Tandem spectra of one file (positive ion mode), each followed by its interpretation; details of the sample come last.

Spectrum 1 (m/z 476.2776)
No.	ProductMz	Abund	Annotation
1	335.2581	999	C21H35O3+
2	304.2634	151	C20H34NO+
3	107.0860	105	C8H11+
4	95.0862	191	C7H11+
5	93.0704	193	C7H9+
6	91.0551	111	C7H7+
7	81.0705	242	C6H9+
8	79.0550	164	C6H7+
9	67.0551	313	C5H7+
10	62.0609	308	C2H8NO+
-> lysophosphatidylethanolamine; LPE 18:3; C23H42NO7P; [M+H]+. Collision energy 27.5.

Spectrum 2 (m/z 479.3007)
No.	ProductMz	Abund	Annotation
1	479.3008	999	C27H43O7+ precursor
2	211.1329	539	C12H19O3+
3	193.1224	431	C12H17O2+
4	95.0497	295	C6H7O+
5	93.0704	565	C7H9+
6	91.0548	386	C7H7+
7	81.0706	794	C6H9+
8	81.0342	470	C5H5O+
9	79.0549	480	C6H7+
10	67.0551	669	C5H7+
-> The ion is C27H43O7+. Confidence 0.93. Collision energy 27.5.

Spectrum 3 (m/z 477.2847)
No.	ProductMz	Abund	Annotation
1	477.2846	999	C27H41O7+ precursor
2	459.2741	808	C27H39O6+ (loss of H2O)
3	385.2370	618	C24H33O4+ (loss of C3H8O3)
4	193.1223	577	C12H17O2+
5	91.0548	602	C7H7+
6	81.0706	589	C6H9+
7	81.0341	772	C5H5O+
8	79.0549	662	C6H7+
9	67.0550	558	C5H7+
10	55.0551	446	C4H7+
-> The ion is C27H41O7+. Confidence 0.95. Collision energy 27.5.

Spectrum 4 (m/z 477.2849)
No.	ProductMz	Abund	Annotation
1	477.2849	992	C27H41O7+ precursor
2	459.2738	999	C27H39O6+ (loss of H2O)
3	385.2370	671	C24H33O4+ (loss of C3H8O3)
4	267.1594	559	C15H23O4+
5	91.0548	566	C7H7+
6	81.0705	605	C6H9+
7	81.0342	949	C5H5O+
8	79.0549	654	C6H7+
9	67.0550	669	C5H7+
10	55.0551	606	C4H7+
-> The ion is C27H41O7+. Confidence 0.95. Collision energy 27.5.

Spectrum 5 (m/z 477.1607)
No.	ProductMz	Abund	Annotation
1	329.0870	79	C14H17O9+
2	315.0703	59	C13H15O9+
3	185.0447	85	C8H9O5+
4	167.0339	999	C8H7O4+
5	157.0495	64	C7H9O4+
6	153.0183	437	C7H5O4+
7	127.0755	93	C7H11O2+
8	109.0287	60	C6H5O2+
9	85.0654	76	C5H9O+
10	85.0291	81	C4H5O2+
-> Tentative composition C20H29O13+. Confidence 0.51. Collision energy 27.5.

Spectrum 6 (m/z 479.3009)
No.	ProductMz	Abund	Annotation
1	479.3025	999	C27H43O7+ precursor
2	211.1330	534	C12H19O3+
3	193.1226	431	C12H17O2+
4	95.0497	335	C6H7O+
5	93.0705	475	C7H9+
6	91.0549	389	C7H7+
7	81.0706	832	C6H9+
8	81.0342	418	C5H5O+
9	79.0550	433	C6H7+
10	67.0551	618	C5H7+
-> The ion is C27H43O7+. Confidence 0.93. Collision energy 27.5.

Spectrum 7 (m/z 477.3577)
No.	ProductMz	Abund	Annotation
1	459.3463	451	C29H47O4+ (loss of H2O)
2	275.2730	471	C20H35+
3	187.1117	469	C13H15O+
4	137.0598	857	C8H9O2+
5	109.1015	646	C8H13+
6	95.0860	941	C7H11+
7	83.0862	513	C6H11+
8	81.0705	999	C6H9+
9	69.0706	854	C5H9+
10	55.0551	548	C4H7+
-> The ion is C29H49O5+. Confidence 0.97. Collision energy 27.5.

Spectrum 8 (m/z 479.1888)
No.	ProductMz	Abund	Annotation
1	479.1907	999	C22H32NaO10+ precursor
2	369.1510	23	C16H26NaO8+
3	331.0999	38	C12H20NaO9+
4	317.0669	21
5	225.1097	40	C10H18NaO4+
6	97.0656	14	C6H9O+
7	95.0498	14	C6H7O+
8	85.0292	21	C4H5O2+
9	81.0708	15	C6H9+
10	81.0341	25	C5H5O+
-> C22H32NaO10+; most likely C22H32O10 as [M+Na]+. No structure assigned. Confidence 0.99. Collision energy 27.5.

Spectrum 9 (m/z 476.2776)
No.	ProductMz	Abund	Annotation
1	335.2579	999	C21H35O3+
2	107.0859	76	C8H11+
3	95.0861	190	C7H11+
4	93.0704	169	C7H9+
5	91.0548	76	C7H7+
6	81.0706	235	C6H9+
7	79.0550	141	C6H7+
8	69.0707	74	C5H9+
9	67.0551	291	C5H7+
10	55.0551	71	C4H7+
-> Lipid: LPE 18:3 (C23H42NO7P, [M+H]+). Collision energy 27.5.

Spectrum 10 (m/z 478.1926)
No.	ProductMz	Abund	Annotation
1	167.0342	106	C8H7O4+
2	163.0603	189	C6H11O5+
3	145.0497	508	C6H9O4+
4	137.0599	999	C8H9O2+
5	127.0393	224	C6H7O3+
6	119.0496	116	C8H7O+
7	97.0290	318	C5H5O2+
8	91.0548	166	C7H7+
9	85.0291	958	C4H5O2+
10	69.0344	160	C4H5O+
-> C20H32NO12+; most likely C20H28O12 as [M+NH4]+. No structure assigned. Confidence 0.97. Collision energy 27.5.
Candidates for C20H28O12 [M+NH4]+, with the chance of each: CC(=O)c1ccc(OC2OC(COC3OC(CO)C(O)C(O)C3O)C(O)C(O)C2O)cc1 9%; C=Cc1ccc(OC2OC(COC3OC(CO)C(O)C(O)C3O)C(O)C(O)C2O)c(O)c1 (in silico) 3%; not listed 88%

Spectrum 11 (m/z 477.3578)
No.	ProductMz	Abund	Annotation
1	187.1116	418	C13H15O+
2	185.0964	402	C13H13O+
3	151.0756	428	C9H11O2+
4	137.0598	699	C8H9O2+
5	109.1015	481	C8H13+
6	95.0861	856	C7H11+
7	83.0862	490	C6H11+
8	81.0706	999	C6H9+
9	69.0707	733	C5H9+
10	55.0551	423	C4H7+
-> The ion is C29H49O5+. Confidence 0.97. Collision energy 27.5.

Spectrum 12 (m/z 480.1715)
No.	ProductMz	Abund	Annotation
1	164.0920	66	C6H14NO4+
2	155.0337	97	C7H7O4+
3	147.0653	294	C6H11O4+
4	137.0235	62	C7H5O3+
5	129.0548	449	C6H9O3+
6	85.0291	999	C4H5O2+
7	83.0498	94	C5H7O+
8	75.0447	52	C3H7O2+
9	71.0499	726	C4H7O+
10	57.0344	103	C3H5O+
-> C19H30NO13+; most likely C19H26O13 as [M+NH4]+. No structure assigned. Confidence 1.00. Collision energy 27.5.

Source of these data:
Species named by the depositors: Bergenia purpurascens
Instrument: Q Exactive
Dataset: Reference metabolome of Bergenia purpurascens, several tissues, redundant spectra removed
